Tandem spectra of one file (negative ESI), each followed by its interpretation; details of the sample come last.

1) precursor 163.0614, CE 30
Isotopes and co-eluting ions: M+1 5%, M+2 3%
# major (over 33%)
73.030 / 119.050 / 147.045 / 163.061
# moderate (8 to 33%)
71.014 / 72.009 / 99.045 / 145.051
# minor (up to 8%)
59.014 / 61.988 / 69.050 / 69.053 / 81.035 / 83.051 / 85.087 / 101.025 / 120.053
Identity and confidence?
Composition C6H11O5-; not identified further. Confidence 0.99. RT 1.4 min.
Annotated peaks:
- 59.014 C2H3O2- (loss of C4H8O3)
- 71.014 C3H3O2- (loss of C3H8O3)
- 73.030 C3H5O2- (loss of C3H6O3)
- 99.045 C5H7O2- (loss of CH2O2 + H2O)
- 101.025 C4H5O3- (loss of C2H6O2)
- 145.051 C6H9O4- (loss of H2O)
- 163.061 C6H11O5- precursor

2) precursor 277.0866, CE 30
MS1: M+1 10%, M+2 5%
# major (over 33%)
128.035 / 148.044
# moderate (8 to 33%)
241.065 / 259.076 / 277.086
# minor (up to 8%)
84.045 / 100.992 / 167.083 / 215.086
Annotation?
Neutral formula C10H18N2O5S ([M-H]-); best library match gamma-Glutamylmethionine, SMILES CSCCC(NC(=O)CCC(N)C(=O)O)C(=O)O. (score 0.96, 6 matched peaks). RT 2.5 min.
Annotated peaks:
- 84.045 C4H6NO- (loss of C6H11NO4S)
- 128.035 C5H6NO3- from *C(=O)CCC(N)C(=O)O
- 148.044 C5H10NO2S- from *NC(CCSC)C(=O)O
- 167.083 C8H11N2O2- (loss of C2H6O3S)
- 215.086 C9H15N2O2S- (loss of CH2O3)
- 241.065 C10H13N2O3S- (loss of 2 H2O)
- 259.076 C10H15N2O4S- (loss of H2O)
- 277.086 C10H17N2O5S- precursor

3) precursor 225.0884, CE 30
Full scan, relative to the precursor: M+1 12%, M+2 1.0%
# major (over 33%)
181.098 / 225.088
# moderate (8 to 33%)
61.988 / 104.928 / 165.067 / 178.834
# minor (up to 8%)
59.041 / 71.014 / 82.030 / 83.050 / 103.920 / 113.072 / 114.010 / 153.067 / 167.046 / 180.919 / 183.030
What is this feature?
Composition C10H13N2O4-; not identified further. Confidence 1.00. RT 3.1 min.
Annotated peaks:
- 71.014 C3H3O2- (loss of C7H10N2O2)
- 82.030 C4H4NO- (loss of C6H9NO3)
- 83.050 C5H7O- (loss of C5H6N2O3)
- 113.072 C5H9N2O- (loss of C5H4O3)
- 153.067 C7H9N2O2- (loss of C3H4O2)
- 165.067 C8H9N2O2- (loss of C2H4O2)
- 167.046 C7H7N2O3- (loss of C3H6O)
- 181.098 C9H13N2O2- (loss of CO2)
- 225.088 C10H13N2O4- precursor

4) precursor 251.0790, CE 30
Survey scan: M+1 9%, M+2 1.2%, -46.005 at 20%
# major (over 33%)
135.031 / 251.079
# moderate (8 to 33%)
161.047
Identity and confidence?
Composition C10H11N4O4-; not identified further. Confidence 0.92. RT 1.8 min.
Annotated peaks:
- 135.031 C5H3N4O- (loss of C5H8O3)
- 161.047 C7H5N4O- (loss of C3H6O3)
- 251.079 C10H11N4O4- precursor

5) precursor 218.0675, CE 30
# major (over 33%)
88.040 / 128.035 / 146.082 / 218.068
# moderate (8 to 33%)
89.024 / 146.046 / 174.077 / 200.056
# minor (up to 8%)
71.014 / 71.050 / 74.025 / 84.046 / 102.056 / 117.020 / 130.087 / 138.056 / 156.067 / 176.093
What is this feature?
Composition C8H12NO6-; not identified further. Likely class: Carboxylic acids and derivatives. Confidence 1.00. RT 1.4 min.
Annotated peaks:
- 71.014 C3H3O2- (loss of C5H9NO4)
- 71.050 C4H7O- (loss of C4H5NO5)
- 74.025 C2H4NO2- (loss of C6H8O4)
- 84.046 C4H6NO- (loss of C4H6O5)
- 88.040 C3H6NO2- (loss of C5H6O4)
- 89.024 C3H5O3- (loss of C5H7NO3)
- 117.020 C4H5O4- (loss of C4H7NO2)
- 128.035 C5H6NO3- (loss of C3H6O3)
- 138.056 C7H8NO2- (loss of CH4O4)
- 146.046 C5H8NO4- (loss of C3H4O2)
- 146.082 C6H12NO3- (loss of C2O3)
- 156.067 C7H10NO3- (loss of CH2O3)
- 174.077 C7H12NO4- (loss of CO2)
- 200.056 C8H10NO5- (loss of H2O)
- 218.068 C8H12NO6- precursor

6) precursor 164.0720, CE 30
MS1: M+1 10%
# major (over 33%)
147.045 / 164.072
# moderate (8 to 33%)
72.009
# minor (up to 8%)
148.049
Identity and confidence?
[M-H]- of C9H11NO2: Phenylalanine, NC(Cc1ccccc1)C(=O)O, or an isomer much like it. Confidence 0.96. RT 2.6 min.
Chance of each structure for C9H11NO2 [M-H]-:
- Phenylalanine, NC(Cc1ccccc1)C(=O)O 0.48
- none of these 0.52
Annotated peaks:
- 72.009 C2H2NO2- (loss of C7H8)
- 147.045 C9H7O2- (loss of NH3)
- 164.072 C9H10NO2- precursor

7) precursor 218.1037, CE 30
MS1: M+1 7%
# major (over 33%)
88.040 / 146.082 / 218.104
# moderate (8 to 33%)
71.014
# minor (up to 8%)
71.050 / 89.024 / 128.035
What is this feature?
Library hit: pantothenic acid; C9H17NO5; [M-H]-; CC(C)(CO)C(O)C(=O)NCCC(=O)O. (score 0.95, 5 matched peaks). RT 1.6 min.
Annotated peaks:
- 71.014 C3H3O2- (loss of C6H13NO3)
- 71.050 C4H7O- from *C(C)(C)CO
- 88.040 C3H6NO2- (loss of C6H10O3)
- 146.082 C6H12NO3- from *NC(=O)C(O)C(C)(C)CO
- 218.104 C9H16NO5- precursor

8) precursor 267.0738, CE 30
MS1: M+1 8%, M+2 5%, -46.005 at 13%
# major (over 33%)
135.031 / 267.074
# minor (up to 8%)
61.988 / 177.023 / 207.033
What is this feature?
Composition C10H11N4O5-; not identified further. Confidence 0.99. RT 1.5 min.
Annotated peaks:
- 135.031 C5H3N4O- (loss of C5H8O4)
- 267.074 C10H11N4O5- precursor

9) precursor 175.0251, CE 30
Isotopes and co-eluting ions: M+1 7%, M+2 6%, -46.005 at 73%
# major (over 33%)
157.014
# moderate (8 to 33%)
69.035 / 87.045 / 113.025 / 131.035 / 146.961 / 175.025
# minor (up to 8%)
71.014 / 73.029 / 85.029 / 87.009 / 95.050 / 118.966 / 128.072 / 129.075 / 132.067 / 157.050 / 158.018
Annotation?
Level 2: Tricarballylic acid | C6H8O6 | [M-H]- | C(C(=O)O)C(CC(=O)O)C(=O)O. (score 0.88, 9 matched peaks). RT 1.4 min.
Annotated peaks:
- 69.035 C4H5O- (loss of C2H2O5)
- 71.014 C3H3O2- (loss of C3H4O4)
- 85.029 C4H5O2- (loss of C2H2O4)
- 87.045 C4H7O2- (loss of C2O4)
- 113.025 C5H5O3- (loss of CH2O3)
- 131.035 C5H7O4- (loss of CO2)
- 157.014 C6H5O5- (loss of H2O)
- 175.025 C6H7O6- precursor

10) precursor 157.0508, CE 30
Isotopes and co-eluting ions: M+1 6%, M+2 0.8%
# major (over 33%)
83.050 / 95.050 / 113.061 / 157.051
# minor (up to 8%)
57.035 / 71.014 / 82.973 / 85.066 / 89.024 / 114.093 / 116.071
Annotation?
Likely formula C7H10O4 ([M-H]-, ion C7H9O4-). Confidence 0.98. RT 1.8 min.
Annotated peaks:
- 57.035 C3H5O- (loss of C4H4O3)
- 71.014 C3H3O2- (loss of C4H6O2)
- 83.050 C5H7O- (loss of C2H2O3)
- 85.066 C5H9O- (loss of C2O3)
- 89.024 C3H5O3- (loss of C4H4O)
- 95.050 C6H7O- (loss of CH2O3)
- 113.061 C6H9O2- (loss of CO2)
- 157.051 C7H9O4- precursor

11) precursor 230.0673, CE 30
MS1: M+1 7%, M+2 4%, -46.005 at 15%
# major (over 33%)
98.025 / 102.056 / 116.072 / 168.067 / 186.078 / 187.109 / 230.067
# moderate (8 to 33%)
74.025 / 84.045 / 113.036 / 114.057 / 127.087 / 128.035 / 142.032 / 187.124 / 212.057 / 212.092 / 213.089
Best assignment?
Composition C9H12NO6-; not identified further. Confidence 1.00. RT 1.4 min.
Annotated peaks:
- 74.025 C2H4NO2- (loss of C7H8O4)
- 84.045 C4H6NO- (loss of C5H6O5)
- 98.025 C4H4NO2- (loss of C5H8O4)
- 102.056 C4H8NO2- (loss of C5H4O4)
- 114.057 C5H8NO2- (loss of C4H4O4)
- 116.072 C5H10NO2- (loss of C4H2O4)
- 128.035 C5H6NO3- (loss of C4H6O3)
- 168.067 C8H10NO3- (loss of CH2O3)
- 186.078 C8H12NO4- (loss of CO2)
- 212.057 C9H10NO5- (loss of H2O)
- 230.067 C9H12NO6- precursor

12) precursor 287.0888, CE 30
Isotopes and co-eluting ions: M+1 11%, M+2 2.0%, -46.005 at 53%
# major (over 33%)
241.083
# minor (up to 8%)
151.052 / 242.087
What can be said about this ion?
Composition C11H15N2O7-; not identified further. Likely class: Pyrimidine nucleosides. Confidence 1.00. RT 2.5 min.
Annotated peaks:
- 241.083 C10H13N2O5- (loss of CH2O2)

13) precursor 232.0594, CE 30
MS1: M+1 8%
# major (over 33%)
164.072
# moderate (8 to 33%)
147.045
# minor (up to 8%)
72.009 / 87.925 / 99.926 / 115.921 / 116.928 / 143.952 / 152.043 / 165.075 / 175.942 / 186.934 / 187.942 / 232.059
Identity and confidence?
Phenylalanine, NC(Cc1ccccc1)C(=O)O; C9H11NO2, [M-H+HCOONa]-. No standard was run. This ion alone may not settle the call. Confidence 0.90. RT 2.6 min.
Annotated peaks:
- 72.009 C2H2NO2- (loss of C8H9NaO2)
- 147.045 C9H7O2- from *C(Cc1ccccc1)C(=O)O
- 164.072 C9H10NO2- (loss of CHNaO2)
- 232.059 C10H11NNaO4- precursor

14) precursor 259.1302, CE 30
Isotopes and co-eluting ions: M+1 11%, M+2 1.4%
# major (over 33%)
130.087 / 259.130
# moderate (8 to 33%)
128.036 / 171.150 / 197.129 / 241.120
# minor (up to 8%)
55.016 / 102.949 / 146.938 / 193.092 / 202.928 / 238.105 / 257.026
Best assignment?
Likely formula C11H20N2O5 ([M-H]-, ion C11H19N2O5-). Likely class: Carboxylic acids and derivatives. Confidence 0.99. RT 3.2 min.
Chance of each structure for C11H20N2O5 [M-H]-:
- Glu-Leu, CC(C)CC(NC(=O)C(N)CCC(=O)O)C(=O)O 0.18
- glutamylisoleucine, CCC(C)C(NC(=O)C(N)CCC(=O)O)C(=O)O 0.11
- none of these 0.71
Annotated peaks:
- 128.036 C5H6NO3- (loss of C6H13NO2)
- 130.087 C6H12NO2- (loss of C5H7NO3)
- 171.150 C9H19N2O- (loss of C2O4)
- 197.129 C10H17N2O2- (loss of CH2O3)
- 241.120 C11H17N2O4- (loss of H2O)
- 259.130 C11H19N2O5- precursor

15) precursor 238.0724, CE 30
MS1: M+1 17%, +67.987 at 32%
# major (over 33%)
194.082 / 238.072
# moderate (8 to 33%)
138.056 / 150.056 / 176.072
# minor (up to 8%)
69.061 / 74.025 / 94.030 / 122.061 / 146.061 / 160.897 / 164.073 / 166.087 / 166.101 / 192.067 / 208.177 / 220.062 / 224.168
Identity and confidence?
Composition C11H12NO5-; not identified further. Confidence 1.00. RT 1.4 min.
Annotated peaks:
- 74.025 C2H4NO2- (loss of C9H8O3)
- 94.030 C5H4NO- (loss of C6H8O4)
- 122.061 C7H8NO- (loss of C4H4O4)
- 138.056 C7H8NO2- (loss of C4H4O3)
- 146.061 C9H8NO- (loss of C2H4O4)
- 150.056 C8H8NO2- (loss of C3H4O3)
- 164.073 C9H10NO2- (loss of C2H2O3)
- 166.087 C9H12NO2- (loss of C2O3)
- 176.072 C10H10NO2- (loss of CH2O3)
- 192.067 C10H10NO3- (loss of CH2O2)
- 194.082 C10H12NO3- (loss of CO2)
- 220.062 C11H10NO4- (loss of H2O)
- 238.072 C11H12NO5- precursor

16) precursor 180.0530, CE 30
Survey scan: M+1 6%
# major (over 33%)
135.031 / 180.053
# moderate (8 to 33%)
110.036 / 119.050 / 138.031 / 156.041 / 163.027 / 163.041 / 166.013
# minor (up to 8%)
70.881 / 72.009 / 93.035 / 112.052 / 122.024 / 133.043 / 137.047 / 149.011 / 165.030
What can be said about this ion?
Likely formula C6H7N5O2 ([M-H]-, ion C6H6N5O2-). Confidence 0.99. RT 1.6 min.
Chance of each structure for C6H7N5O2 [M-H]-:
- 2-imino-7-methyl-3H-purine-6,8-diol, Cn1c(=O)[nH]c2[nH]c(N)nc(=O)c21 0.10
- 2-amino-9-methyl-1,7-dihydropurine-6,8-dione, Cn1c(=O)[nH]c2c(=O)[nH]c(N)nc21 0.03
- none of these 0.87
Annotated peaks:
- 72.009 C2H2NO2- (loss of C4H4N4)
- 110.036 C4H4N3O- (loss of C2H2N2O)
- 112.052 C4H6N3O- (loss of C2N2O)
- 135.031 C5H3N4O- (loss of CH3NO)
- 137.047 C5H5N4O- (loss of HNCO)
- 138.031 C5H4N3O2- (loss of CH2N2)
- 180.053 C6H6N5O2- precursor

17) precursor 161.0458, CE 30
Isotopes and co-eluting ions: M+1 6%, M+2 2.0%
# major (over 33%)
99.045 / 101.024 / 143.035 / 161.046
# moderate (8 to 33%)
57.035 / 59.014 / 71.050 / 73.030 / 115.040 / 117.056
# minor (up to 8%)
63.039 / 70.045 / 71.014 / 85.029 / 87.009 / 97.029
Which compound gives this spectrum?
Composition C6H9O5-; not identified further. Confidence 1.00. RT 1.6 min.
Annotated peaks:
- 57.035 C3H5O- (loss of C3H4O4)
- 59.014 C2H3O2- (loss of C4H6O3)
- 71.014 C3H3O2- (loss of C3H6O3)
- 71.050 C4H7O- (loss of C2H2O4)
- 73.030 C3H5O2- (loss of C3H4O3)
- 85.029 C4H5O2- (loss of C2H4O3)
- 87.009 C3H3O3- (loss of C3H6O2)
- 97.029 C5H5O2- (loss of CH2O2 + H2O)
- 99.045 C5H7O2- (loss of CH2O3)
- 101.024 C4H5O3- (loss of C2H4O2)
- 115.040 C5H7O3- (loss of CH2O2)
- 117.056 C5H9O3- (loss of CO2)
- 143.035 C6H7O4- (loss of H2O)
- 161.046 C6H9O5- precursor

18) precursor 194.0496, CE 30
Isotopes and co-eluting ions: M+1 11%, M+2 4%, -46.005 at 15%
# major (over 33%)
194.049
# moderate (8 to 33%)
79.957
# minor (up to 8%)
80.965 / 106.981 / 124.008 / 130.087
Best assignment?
Composition C6H12NO4S-; not identified further. Confidence 1.00. RT 1.7 min.
Annotated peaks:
- 80.965 HO3S- (loss of C6H11NO)
- 106.981 C2H3O3S- (loss of C4H9NO)
- 124.008 C2H6NO3S- (loss of C4H6O)
- 130.087 C6H12NO2- (loss of O2S)
- 194.049 C6H12NO4S- precursor

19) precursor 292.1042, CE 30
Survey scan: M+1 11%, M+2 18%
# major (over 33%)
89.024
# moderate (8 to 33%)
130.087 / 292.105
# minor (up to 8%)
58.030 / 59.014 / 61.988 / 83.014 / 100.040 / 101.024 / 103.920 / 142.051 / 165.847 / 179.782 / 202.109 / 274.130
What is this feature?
Likely formula C11H19NO8 ([M-H]-, ion C11H18NO8-). Confidence 0.96. RT 1.6 min.
Chance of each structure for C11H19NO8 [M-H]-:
- N-Acetylmuramic acid, CC(=O)NC(C=O)C(OC(C)C(=O)O)C(O)C(O)CO 0.75
- CC(=O)OC1OC(CO)C(O)C(OC(C)C(=O)O)C1N 0.03
- none of these 0.22
Annotated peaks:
- 83.014 C4H3O2-
- 89.024 C3H5O3-
- 130.087 C6H12NO2- (loss of C5H6O6)
- 142.051 C6H8NO3- (loss of C5H10O5)
- 292.105 C11H18NO8- precursor

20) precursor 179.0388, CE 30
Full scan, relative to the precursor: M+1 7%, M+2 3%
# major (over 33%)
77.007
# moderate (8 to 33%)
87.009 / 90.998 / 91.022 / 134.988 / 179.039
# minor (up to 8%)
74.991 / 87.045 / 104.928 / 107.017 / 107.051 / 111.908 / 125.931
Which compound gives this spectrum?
Likely formula C6H12O4S ([M-H]-, ion C6H11O4S-). Confidence 0.98. RT 2.2 min.
Chance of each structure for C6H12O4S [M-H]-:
- 2-hydroxy-3-(2-hydroxyethylsulfanyl)-2-methylpropanoic acid, CC(O)(CSCCO)C(=O)O 0.14
- 2-hydroxy-4-(2-hydroxyethylsulfanyl)butanoic acid, O=C(O)C(O)CCSCCO 0.12
- O=C(O)C(O)CSCCCO (in silico) 0.05
- none of these 0.69
Annotated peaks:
- 74.991 C2H3OS- (loss of C4H8O3)
- 77.007 C2H5OS- (loss of C4H6O3)
- 87.009 C3H3O3- (loss of C3H8OS)
- 91.022 C3H7OS- (loss of C3H4O3)
- 179.039 C6H11O4S- precursor

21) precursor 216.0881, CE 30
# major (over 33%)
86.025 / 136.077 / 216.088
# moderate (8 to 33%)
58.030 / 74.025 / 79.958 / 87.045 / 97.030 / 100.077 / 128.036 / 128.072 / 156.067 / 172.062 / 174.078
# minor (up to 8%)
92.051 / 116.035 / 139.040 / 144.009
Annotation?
Composition C9H14NO5-; not identified further. Confidence 1.00. RT 1.6 min.
Annotated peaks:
- 58.030 C2H4NO- (loss of C7H10O4)
- 74.025 C2H4NO2- (loss of C7H10O3)
- 86.025 C3H4NO2- (loss of C6H10O3)
- 87.045 C4H7O2- (loss of C5H7NO3)
- 92.051 C6H6N- (loss of C3H8O5)
- 97.030 C5H5O2- (loss of C4H9NO3)
- 100.077 C5H10NO- (loss of C4H4O4)
- 116.035 C4H6NO3- (loss of C5H8O2)
- 128.036 C5H6NO3- (loss of C4H8O2)
- 128.072 C6H10NO2- (loss of C3H4O3)
- 136.077 C8H10NO- (loss of CH4O4)
- 139.040 C7H7O3- (loss of C2H7NO2)
- 156.067 C7H10NO3- (loss of C2H4O2)
- 172.062 C7H10NO4- (loss of C2H4O)
- 174.078 C7H12NO4- (loss of C2H2O)
- 216.088 C9H14NO5- precursor

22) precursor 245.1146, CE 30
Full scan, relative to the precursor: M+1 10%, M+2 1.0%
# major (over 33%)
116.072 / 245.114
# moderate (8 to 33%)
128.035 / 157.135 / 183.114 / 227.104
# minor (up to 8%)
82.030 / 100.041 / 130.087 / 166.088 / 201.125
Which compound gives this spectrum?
[M-H]- of C10H18N2O5. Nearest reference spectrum Val-Glu, CC(C)C(N)C(=O)NC(CCC(=O)O)C(=O)O; the fit is partial, so an isomer is as likely. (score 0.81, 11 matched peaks). RT 1.6 min.
Annotated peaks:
- 100.041 C4H6NO2- (loss of C6H11NO3)
- 116.072 C5H10NO2- (loss of C5H7NO3)
- 128.035 C5H6NO3- (loss of C5H11NO2)
- 157.135 C8H17N2O- (loss of C2O4)
- 183.114 C9H15N2O2- (loss of CH2O3)
- 201.125 C9H17N2O3- (loss of CO2)
- 227.104 C10H15N2O4- (loss of H2O)
- 245.114 C10H17N2O5- precursor

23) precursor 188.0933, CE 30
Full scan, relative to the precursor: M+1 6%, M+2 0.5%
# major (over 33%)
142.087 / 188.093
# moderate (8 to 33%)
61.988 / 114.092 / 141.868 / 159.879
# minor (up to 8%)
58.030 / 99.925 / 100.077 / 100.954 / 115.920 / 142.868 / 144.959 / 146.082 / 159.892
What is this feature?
Composition C8H14NO4-; not identified further. Confidence 0.99. RT 2.2 min.
Annotated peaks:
- 58.030 C2H4NO- (loss of C6H10O3)
- 100.077 C5H10NO- (loss of C3H4O3)
- 114.092 C6H12NO- (loss of C2H2O3)
- 142.087 C7H12NO2- (loss of CH2O2)
- 146.082 C6H12NO3- (loss of C2H2O)
- 188.093 C8H14NO4- precursor

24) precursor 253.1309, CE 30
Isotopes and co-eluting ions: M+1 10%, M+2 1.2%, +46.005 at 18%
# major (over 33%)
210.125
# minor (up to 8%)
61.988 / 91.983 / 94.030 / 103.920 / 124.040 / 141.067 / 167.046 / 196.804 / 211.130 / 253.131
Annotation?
Likely formula C11H18N4O3 ([M-H]-, ion C11H17N4O3-). Confidence 0.96. RT 2.9 min.
Chance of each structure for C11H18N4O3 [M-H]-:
- NC(=O)CN1CCC(NC(=O)C2CCCN2)C1=O 0.07
- NC(=O)NCCCC1NC(=O)C2CCCN2C1=O (in silico) 0.03
- none of these 0.90
Annotated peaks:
- 94.030 C5H4NO- (loss of C6H13N3O2)
- 210.125 C10H16N3O2- (loss of HNCO)
- 253.131 C11H17N4O3- precursor

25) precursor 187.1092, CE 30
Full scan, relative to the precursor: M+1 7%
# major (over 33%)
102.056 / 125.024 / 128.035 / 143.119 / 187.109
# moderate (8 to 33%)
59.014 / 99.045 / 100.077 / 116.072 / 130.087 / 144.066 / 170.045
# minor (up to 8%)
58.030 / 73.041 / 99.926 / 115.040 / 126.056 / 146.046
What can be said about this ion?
Likely formula C8H16N2O3 ([M-H]-, ion C8H15N2O3-). Likely class: Carboxylic acids and derivatives. Confidence 0.99. RT 1.4 min.
Chance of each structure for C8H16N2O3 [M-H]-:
- Gly-Leu, CC(C)CC(NC(=O)CN)C(=O)O 0.29
- Gly-Ile, CCC(C)C(NC(=O)CN)C(=O)O 0.11
- Ala-Val, CC(N)C(=O)NC(C(=O)O)C(C)C 0.04
- none of these 0.56
Annotated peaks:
- 58.030 C2H4NO- (loss of C6H11NO2)
- 59.014 C2H3O2- (loss of C6H12N2O)
- 73.041 C2H5N2O- (loss of C6H10O2)
- 99.045 C5H7O2- (loss of C3H8N2O)
- 100.077 C5H10NO- (loss of C3H5NO2)
- 102.056 C4H8NO2- (loss of C4H7NO)
- 115.040 C5H7O3- (loss of C3H8N2)
- 116.072 C5H10NO2- (loss of C3H5NO)
- 126.056 C6H8NO2- (loss of C2H7NO)
- 128.035 C5H6NO3- (loss of C3H9N)
- 130.087 C6H12NO2- (loss of C2H3NO)
- 143.119 C7H15N2O- (loss of CO2)
- 144.066 C6H10NO3- (loss of C2H5N)
- 187.109 C8H15N2O3- precursor

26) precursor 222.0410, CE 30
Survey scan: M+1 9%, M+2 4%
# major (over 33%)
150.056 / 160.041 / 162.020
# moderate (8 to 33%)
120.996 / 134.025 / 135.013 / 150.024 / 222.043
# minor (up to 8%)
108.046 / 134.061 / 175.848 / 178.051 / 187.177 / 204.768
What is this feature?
Composition C10H8NO5-; not identified further. Confidence 1.00. RT 1.5 min.
Annotated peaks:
- 108.046 C6H6NO- (loss of C4H2O4)
- 134.025 C7H4NO2- (loss of C3H4O3)
- 134.061 C8H8NO- (loss of C2O4)
- 150.056 C8H8NO2- (loss of C2O3)
- 160.041 C9H6NO2- (loss of CH2O3)
- 178.051 C9H8NO3- (loss of CO2)
- 222.043 C10H8NO5- precursor

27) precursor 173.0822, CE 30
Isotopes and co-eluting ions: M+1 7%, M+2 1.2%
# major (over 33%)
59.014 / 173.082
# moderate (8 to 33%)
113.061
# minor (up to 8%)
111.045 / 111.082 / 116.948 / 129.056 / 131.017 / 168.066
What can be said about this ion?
Composition C8H13O4-; not identified further. Confidence 1.00. RT 2.2 min.
Annotated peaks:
- 59.014 C2H3O2- (loss of C6H10O2)
- 111.045 C6H7O2- (loss of C2H6O2)
- 111.082 C7H11O- (loss of CH2O3)
- 113.061 C6H9O2- (loss of C2H4O2)
- 129.056 C6H9O3- (loss of C2H4O)
- 173.082 C8H13O4- precursor

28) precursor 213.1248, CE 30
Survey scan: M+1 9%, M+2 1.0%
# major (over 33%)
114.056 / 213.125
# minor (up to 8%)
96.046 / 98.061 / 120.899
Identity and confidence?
Likely formula C10H18N2O3 ([M-H]-, ion C10H17N2O3-). Likely class: Carboxylic acids and derivatives. Confidence 0.99. RT 2.4 min.
Chance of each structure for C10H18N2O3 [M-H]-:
- Valylproline, CC(C)C(N)C(=O)N1CCCC1C(=O)O 0.26
- none of these 0.74
Annotated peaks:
- 96.046 C5H6NO- (loss of C5H11NO2)
- 98.061 C5H8NO- (loss of C5H9NO2)
- 114.056 C5H8NO2- (loss of C5H9NO)
- 213.125 C10H17N2O3- precursor

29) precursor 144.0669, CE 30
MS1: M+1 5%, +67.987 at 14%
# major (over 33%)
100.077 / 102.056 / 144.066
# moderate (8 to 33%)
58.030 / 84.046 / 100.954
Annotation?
Composition C6H10NO3-; not identified further. Confidence 1.00. RT 1.7 min.
Annotated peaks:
- 58.030 C2H4NO- (loss of C4H6O2)
- 84.046 C4H6NO- (loss of C2H4O2)
- 100.077 C5H10NO- (loss of CO2)
- 102.056 C4H8NO2- (loss of C2H2O)
- 144.066 C6H10NO3- precursor

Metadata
Mass spectrometer: Thermo Scientific Q Exactive Plus
Repository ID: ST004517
